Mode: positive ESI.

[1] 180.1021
91.023(0.01)
96.033(0.02)
103.007(0.01)
105.039(0.05)
106.065(0.02)
107.086(0.01)
109.065(0.01)
118.046(0.01)
120.081(0.71) "C8H10N+ loss of C2H4O2"
121.017(0.01)
121.089(0.03)
122.060(0.03)
123.068(0.01)
131.054(0.01)
134.096(0.02)
136.076(0.02)
138.091(0.36) "C8H12NO+ loss of C2H2O"
147.033(0.03)
148.076(0.02)
152.070(0.02)
152.107(0.02)
158.077(0.01)
162.055(0.03)
162.091(0.03) "C10H12NO+ loss of H2O"
162.128(0.03)
163.028(0.01)
165.044(0.02)
180.102(1.00) "C10H14NO2+ (precursor)"
Call: Composition C10H14NO2+; not identified further. (p = 1.00). RT 2.3 min.

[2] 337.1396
85.029(0.02) "C4H5O2+"
86.097(0.04) "C5H12N+"
95.049(0.02) "C6H7O+"
99.044(0.03) "C5H7O2+"
109.065(0.02) "C7H9O+"
111.044(0.02) "C6H7O2+"
133.101(0.02)
159.117(0.02) "C12H15+ loss of C4H6N2O6"
173.096(0.02) "C12H13O+ loss of C4H8N2O5"
243.115(0.03)
259.109(0.03) "C14H15N2O3+ loss of C2H6O3"
261.123(0.02) "C14H17N2O3+ loss of C2H4O3"
273.080(0.02)
273.124(0.05) "C15H17N2O3+ loss of CH2O2 + H2O"
275.140(0.06) "C15H19N2O3+ loss of CH2O3"
277.118(0.04) "C14H17N2O4+ loss of C2H4O2"
287.102(0.02) "C15H15N2O4+ loss of CH6O2"
291.095(0.02)
291.134(0.07) "C15H19N2O4+ loss of CH2O2"
293.150(0.04) "C15H21N2O4+ loss of CO2"
301.118(0.08) "C16H17N2O4+ loss of 2 H2O"
302.103(0.02) "C16H16NO5+ loss of H2O + NH3"
305.113(0.05) "C15H17N2O5+ loss of CH4O"
319.091(0.04)
319.129(0.28) "C16H19N2O5+ loss of H2O"
319.166(0.03)
320.116(0.04)
337.140(1.00) "C16H21N2O6+ (precursor)"
Call: Ion C16H21N2O6+, likely [M+H]+ of C16H20N2O6; structure open. (p = 0.76). RT 2.3 min.

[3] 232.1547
83.049(0.35) "C5H7O+ loss of C6H15NO3"
85.029(0.58) "C4H5O2+ loss of C7H17NO2"
86.060(0.05) "C4H8NO+ loss of C7H14O3"
86.097(1.00) "C5H12N+ loss of C6H10O4"
87.100(0.12)
88.022(0.07)
99.044(0.74) "C5H7O2+ loss of C6H15NO2"
109.065(0.09) "C7H9O+ loss of C4H13NO3"
116.053(0.22)
120.081(0.06) "C8H10N+ loss of C3H12O4"
126.055(0.07) "C6H8NO2+ loss of C5H14O2"
137.060(0.13) "C8H9O2+ loss of C3H13NO2"
140.071(0.06)
141.055(0.10)
142.086(0.09) "C7H12NO2+ loss of C4H10O2"
150.041(0.20)
151.076(0.09) "C9H11O2+ loss of C2H11NO2"
155.071(0.09) "C8H11O3+ loss of C3H11NO"
157.049(0.07)
169.086(0.05) "C9H13O3+ loss of C2H9NO"
173.081(0.17) "C8H13O4+ loss of C3H9N"
179.071(0.09)
186.128(0.06)
197.081(0.19)
200.128(0.08) "C10H18NO3+ loss of CH4O"
200.164(0.09)
214.123(0.10)
215.092(0.08)
Call: Composition C11H22NO4+; not identified further. (p = 0.96). RT 2.3 min.

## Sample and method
Source given for the study: environmental samples
Mass spectrometer: Q Exactive
Preparation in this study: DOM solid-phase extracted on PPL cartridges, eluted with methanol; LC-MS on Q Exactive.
Setting: water depth 2 m
Extract: PPL solid-phase extraction, methanol
Material: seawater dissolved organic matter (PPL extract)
Dataset: DOM - Patagonia Fjord
Tags: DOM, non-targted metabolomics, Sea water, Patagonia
